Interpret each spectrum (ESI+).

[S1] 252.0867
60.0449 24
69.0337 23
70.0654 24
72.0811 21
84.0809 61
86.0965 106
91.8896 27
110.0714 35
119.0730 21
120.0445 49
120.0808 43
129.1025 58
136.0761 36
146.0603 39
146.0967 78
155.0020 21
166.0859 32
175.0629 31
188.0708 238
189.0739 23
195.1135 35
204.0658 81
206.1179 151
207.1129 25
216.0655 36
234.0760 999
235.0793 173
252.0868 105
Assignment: Likely formula C12H13NO5 ([M+H]+, ion C12H14NO5+). Estimated probability 0.92. It comes off at 1.4 min.
Annotated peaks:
- 252.0868 C12H14NO5+ precursor
- 234.0760 C12H12NO4+
- 204.0658 C11H10NO3+
- 188.0708 C11H10NO2+
- 146.0967 C10H12N+
- 120.0808 C8H10N+
- 120.0445 C7H6NO+
- 84.0809 C5H10N+
Chance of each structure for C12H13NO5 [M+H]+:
- 0.10 2,3-bis(hydroxymethyl)-5-methoxy-1-methylindole-4,7-dione, COC1=CC(=O)c2c(c(CO)c(CO)n2C)C1=O
- 0.04 2-(1,3-benzoxazol-2-yl)-5-(hydroxymethyl)oxolane-3,4-diol, OCC1OC(c2nc3ccccc3o2)C(O)C1O
- 0.86 not listed

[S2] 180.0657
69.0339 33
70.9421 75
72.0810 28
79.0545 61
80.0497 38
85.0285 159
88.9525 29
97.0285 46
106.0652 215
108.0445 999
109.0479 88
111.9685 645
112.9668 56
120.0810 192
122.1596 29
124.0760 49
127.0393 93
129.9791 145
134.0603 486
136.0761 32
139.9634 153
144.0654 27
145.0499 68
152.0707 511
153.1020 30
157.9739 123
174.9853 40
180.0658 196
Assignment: Composition C9H10NO3+; not identified further. Estimated probability 0.98. It comes off at 1.5 min.
Annotated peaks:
- 180.0658 C9H10NO3+ precursor
- 152.0707 C8H10NO2+
- 134.0603 C8H8NO+
- 127.0393 C6H7O3+
- 124.0760 C7H10NO+
- 108.0445 C6H6NO+
- 106.0652 C7H8N+
- 97.0285 C5H5O2+
- 85.0285 C4H5O2+
- 79.0545 C6H7+
Chance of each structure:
- 0.09 2-[2-formyl-5-(hydroxymethyl)pyrrol-1-yl]propanoic acid, CC(C(=O)O)n1c(C=O)ccc1CO as [M+H-H2O]+ (in silico)
- 0.08 CC1C(=O)OCc2ccc(C=O)n21 as [M+H]+
- 0.83 not listed

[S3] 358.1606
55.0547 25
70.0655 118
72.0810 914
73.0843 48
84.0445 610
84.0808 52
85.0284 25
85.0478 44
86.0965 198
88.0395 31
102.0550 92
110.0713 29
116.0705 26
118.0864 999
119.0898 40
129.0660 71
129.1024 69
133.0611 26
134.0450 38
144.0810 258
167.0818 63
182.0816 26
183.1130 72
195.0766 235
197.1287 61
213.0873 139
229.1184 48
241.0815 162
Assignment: Composition C15H24N3O7+; not identified further. Estimated probability 1.00. It comes off at 1.5 min.
Annotated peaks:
- 241.0815 C10H13N2O5+
- 229.1184 C10H17N2O4+
- 213.0873 C9H13N2O4+
- 197.1287 C10H17N2O2+
- 195.0766 C9H11N2O3+
- 183.1130 C9H15N2O2+
- 167.0818 C8H11N2O2+
- 144.0810 C10H10N+
- 129.1024 C6H13N2O+
- 129.0660 C5H9N2O2+
- 118.0864 C5H12NO2+
- 102.0550 C4H8NO2+
- 86.0965 C5H12N+
- 84.0808 C5H10N+
- 84.0445 C4H6NO+
- 72.0810 C4H10N+
- 70.0655 C4H8N+

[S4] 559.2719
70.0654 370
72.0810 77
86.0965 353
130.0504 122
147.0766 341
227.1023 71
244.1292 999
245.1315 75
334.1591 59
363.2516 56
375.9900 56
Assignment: Likely formula C23H38N6O10 ([M+H]+, ion C23H39N6O10+). Estimated probability 0.98. It comes off at 1.5 min.
Annotated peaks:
- 244.1292 C10H18N3O4+
- 227.1023 C10H15N2O4+
- 147.0766 C5H11N2O3+
- 130.0504 C5H8NO3+
- 86.0965 C5H12N+
- 72.0810 C4H10N+
- 70.0654 C4H8N+

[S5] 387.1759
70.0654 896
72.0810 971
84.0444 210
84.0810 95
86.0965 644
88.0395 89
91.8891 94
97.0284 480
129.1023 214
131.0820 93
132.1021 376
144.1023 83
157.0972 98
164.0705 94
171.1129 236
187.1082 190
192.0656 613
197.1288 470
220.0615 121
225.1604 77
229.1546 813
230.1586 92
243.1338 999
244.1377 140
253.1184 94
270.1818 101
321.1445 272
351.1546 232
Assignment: Formula C17H26N2O8 ([M+H]+), rings plus double bonds: 6. No structure assigned. It comes off at 1.6 min.
Annotated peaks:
- 351.1546 C17H23N2O6+
- 321.1445 C16H21N2O5+
- 253.1184 C12H17N2O4+
- 243.1338 C11H19N2O4+
- 229.1546 C11H21N2O3+
- 225.1604 C12H21N2O2+
- 197.1288 C10H17N2O2+
- 192.0656 C10H10NO3+
- 187.1082 C8H15N2O3+
- 171.1129 C8H15N2O2+
- 164.0705 C9H10NO2+
- 157.0972 C7H13N2O2+
- 144.1023 C7H14NO2+
- 132.1021 C6H14NO2+
- 131.0820 C5H11N2O2+
- 129.1023 C6H13N2O+
- 97.0284 C5H5O2+
- 88.0395 C3H6NO2+
- 86.0965 C5H12N+
- 84.0810 C5H10N+
- 84.0444 C4H6NO+
- 72.0810 C4H10N+
- 70.0654 C4H8N+

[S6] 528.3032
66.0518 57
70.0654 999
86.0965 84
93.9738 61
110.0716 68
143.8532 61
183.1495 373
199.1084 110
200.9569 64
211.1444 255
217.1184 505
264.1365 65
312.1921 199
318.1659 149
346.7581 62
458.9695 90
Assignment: Likely formula C24H41N5O8 ([M+H]+, ion C24H42N5O8+). Likely class: Polypeptides. Estimated probability 0.95. It comes off at 1.6 min.
Annotated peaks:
- 318.1659 C13H24N3O6+
- 312.1921 C15H26N3O4+
- 217.1184 C9H17N2O4+
- 211.1444 C11H19N2O2+
- 199.1084 C9H15N2O3+
- 183.1495 C10H19N2O+
- 110.0716 C5H8N3+
- 86.0965 C5H12N+
- 70.0654 C4H8N+
Chance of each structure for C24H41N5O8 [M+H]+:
- 0.07 CCC(C)C(NC(=O)C1CCCN1)C(=O)NC(C(=O)N1CCCC1C(=O)NC(C(=O)O)C(C)O)C(C)O (in silico)
- 0.03 CC(C)CC(NC(=O)C1CCCN1)C(=O)NC(C(=O)N1CCCC1C(=O)NC(C(=O)O)C(C)O)C(C)O (in silico)
- 0.90 not listed

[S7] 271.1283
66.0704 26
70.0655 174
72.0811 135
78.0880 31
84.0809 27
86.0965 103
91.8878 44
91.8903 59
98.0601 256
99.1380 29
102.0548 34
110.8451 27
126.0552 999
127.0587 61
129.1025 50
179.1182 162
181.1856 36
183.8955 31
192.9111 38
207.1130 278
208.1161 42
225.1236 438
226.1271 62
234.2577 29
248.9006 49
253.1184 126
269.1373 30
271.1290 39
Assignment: Likely formula C12H18N2O5 ([M+H]+, ion C12H19N2O5+). Likely class: Carboxylic acids and derivatives. Estimated probability 0.98. It comes off at 1.7 min.
Annotated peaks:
- 271.1290 C12H19N2O5+ precursor
- 253.1184 C12H17N2O4+
- 225.1236 C11H17N2O3+
- 207.1130 C11H15N2O2+
- 179.1182 C10H15N2O+
- 129.1025 C6H13N2O+
- 126.0552 C6H8NO2+
- 98.0601 C5H8NO+
- 86.0965 C5H12N+
- 72.0811 C4H10N+
- 70.0655 C4H8N+
Chance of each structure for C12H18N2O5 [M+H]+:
- 0.17 CC(C)C(NC(=O)C1CCCC(C(=O)O)=N1)C(=O)O (in silico)
- 0.83 not listed

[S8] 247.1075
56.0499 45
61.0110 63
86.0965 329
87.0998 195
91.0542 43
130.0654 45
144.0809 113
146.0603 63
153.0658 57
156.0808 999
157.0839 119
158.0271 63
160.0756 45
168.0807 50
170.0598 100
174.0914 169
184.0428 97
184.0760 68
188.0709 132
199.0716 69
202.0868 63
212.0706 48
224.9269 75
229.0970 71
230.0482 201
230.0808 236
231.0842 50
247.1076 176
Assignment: Composition C13H15N2O3+; not identified further. Estimated probability 1.00. It comes off at 1.8 min.
Annotated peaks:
- 247.1076 C13H15N2O3+ precursor
- 230.0808 C13H12NO3+
- 229.0970 C13H13N2O2+
- 212.0706 C13H10NO2+
- 202.0868 C12H12NO2+
- 188.0709 C11H10NO2+
- 184.0760 C12H10NO+
- 174.0914 C11H12NO+
- 170.0598 C11H8NO+
- 168.0807 C12H10N+
- 160.0756 C10H10NO+
- 156.0808 C11H10N+
- 153.0658 C7H9N2O2+
- 146.0603 C9H8NO+
- 144.0809 C10H10N+
- 130.0654 C9H8N+
- 91.0542 C7H7+
- 56.0499 C3H6N+

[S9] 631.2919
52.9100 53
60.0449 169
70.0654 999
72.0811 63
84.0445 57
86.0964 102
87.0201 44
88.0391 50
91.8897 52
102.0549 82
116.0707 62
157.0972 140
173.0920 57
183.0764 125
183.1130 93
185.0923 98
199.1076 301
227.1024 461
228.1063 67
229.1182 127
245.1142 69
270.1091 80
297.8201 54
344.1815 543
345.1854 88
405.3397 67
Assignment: Likely formula C26H42N6O12 ([M+H]+, ion C26H43N6O12+). Likely class: Polypeptides. Estimated probability 0.99. It comes off at 1.8 min.
Annotated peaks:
- 344.1815 C15H26N3O6+
- 270.1091 C11H16N3O5+
- 229.1182 C10H17N2O4+
- 227.1024 C10H15N2O4+
- 199.1076 C9H15N2O3+
- 185.0923 C8H13N2O3+
- 183.1130 C9H15N2O2+
- 183.0764 C8H11N2O3+
- 173.0920 C7H13N2O3+
- 157.0972 C7H13N2O2+
- 116.0707 C5H10NO2+
- 102.0549 C4H8NO2+
- 88.0391 C3H6NO2+
- 86.0964 C5H12N+
- 84.0445 C4H6NO+
- 72.0811 C4H10N+
- 70.0654 C4H8N+
- 60.0449 C2H6NO+

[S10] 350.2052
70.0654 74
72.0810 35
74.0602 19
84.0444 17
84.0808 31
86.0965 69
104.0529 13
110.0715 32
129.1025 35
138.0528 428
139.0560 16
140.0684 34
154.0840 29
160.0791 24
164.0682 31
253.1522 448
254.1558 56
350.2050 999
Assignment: Likely formula C16H29N3O4 ([M+Na]+, ion C16H29N3NaO4+). Estimated probability 0.96. It comes off at 1.9 min.
Annotated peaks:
- 350.2050 C16H29N3NaO4+ precursor
- 253.1522 C11H22N2NaO3+
- 164.0682 C7H11NNaO2+
- 154.0840 C6H13NNaO2+
- 140.0684 C5H11NNaO2+
- 138.0528 C5H9NNaO2+
- 129.1025 C6H13N2O+
- 110.0715 C5H8N3+
- 86.0965 C5H12N+
- 84.0808 C5H10N+
- 74.0602 C3H8NO+
- 72.0810 C4H10N+
- 70.0654 C4H8N+
Chance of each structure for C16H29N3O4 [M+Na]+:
- 0.22 Val-Leu-Pro, CC(C)CC(NC(=O)C(N)C(C)C)C(=O)N1CCCC1C(=O)O
- 0.14 Val-Ile-Pro, CCC(C)C(NC(=O)C(N)C(C)C)C(=O)N1CCCC1C(=O)O
- 0.64 not listed

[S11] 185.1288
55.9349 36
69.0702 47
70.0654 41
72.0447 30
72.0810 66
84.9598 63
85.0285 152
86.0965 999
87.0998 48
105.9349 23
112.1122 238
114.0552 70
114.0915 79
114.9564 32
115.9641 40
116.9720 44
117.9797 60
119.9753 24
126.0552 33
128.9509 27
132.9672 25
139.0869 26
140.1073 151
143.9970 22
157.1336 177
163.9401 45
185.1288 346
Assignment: Composition C9H17N2O2+; not identified further. Likely class: Carboxylic acids and derivatives. Estimated probability 0.94. It comes off at 2.0 min.
Annotated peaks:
- 185.1288 C9H17N2O2+ precursor
- 157.1336 C8H17N2O+
- 140.1073 C8H14NO+
- 114.0915 C6H12NO+
- 114.0552 C5H8NO2+
- 112.1122 C7H14N+
- 86.0965 C5H12N+
- 85.0285 C4H5O2+
- 72.0810 C4H10N+
- 70.0654 C4H8N+
- 69.0702 C5H9+

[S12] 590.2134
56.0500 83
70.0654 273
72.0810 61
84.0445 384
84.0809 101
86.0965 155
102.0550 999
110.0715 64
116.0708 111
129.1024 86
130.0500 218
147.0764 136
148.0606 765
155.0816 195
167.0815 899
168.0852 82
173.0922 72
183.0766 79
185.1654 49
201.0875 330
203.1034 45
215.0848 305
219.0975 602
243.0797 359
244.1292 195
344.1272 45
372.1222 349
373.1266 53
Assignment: Likely formula C23H35N5O11S ([M+H]+, ion C23H36N5O11S+). Likely class: Polypeptides. Estimated probability 0.96. It comes off at 2.0 min.
Annotated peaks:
- 372.1222 C15H22N3O6S+
- 344.1272 C14H22N3O5S+
- 244.1292 C10H18N3O4+
- 219.0975 C8H15N2O5+
- 203.1034 C8H15N2O4+
- 201.0875 C8H13N2O4+
- 185.1654 C10H21N2O+
- 183.0766 C8H11N2O3+
- 173.0922 C7H13N2O3+
- 167.0815 C8H11N2O2+
- 155.0816 C7H11N2O2+
- 148.0606 C5H10NO4+
- 147.0764 C5H11N2O3+
- 130.0500 C5H8NO3+
- 129.1024 C6H13N2O+
- 116.0708 C5H10NO2+
- 110.0715 C5H8N3+
- 102.0550 C4H8NO2+
- 86.0965 C5H12N+
- 84.0809 C5H10N+
- 84.0445 C4H6NO+
- 72.0810 C4H10N+
- 70.0654 C4H8N+
- 56.0500 C3H6N+
Chance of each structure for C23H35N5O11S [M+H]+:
- 0.23 CSCCC(NC(=O)C1CCC(=O)N1)C(=O)NC(CCC(=O)O)C(=O)NC(C)C(=O)NC(CCC(=O)O)C(=O)O (in silico)
- 0.77 not listed

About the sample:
Instrument: Q Exactive
Run type: blank
Dataset: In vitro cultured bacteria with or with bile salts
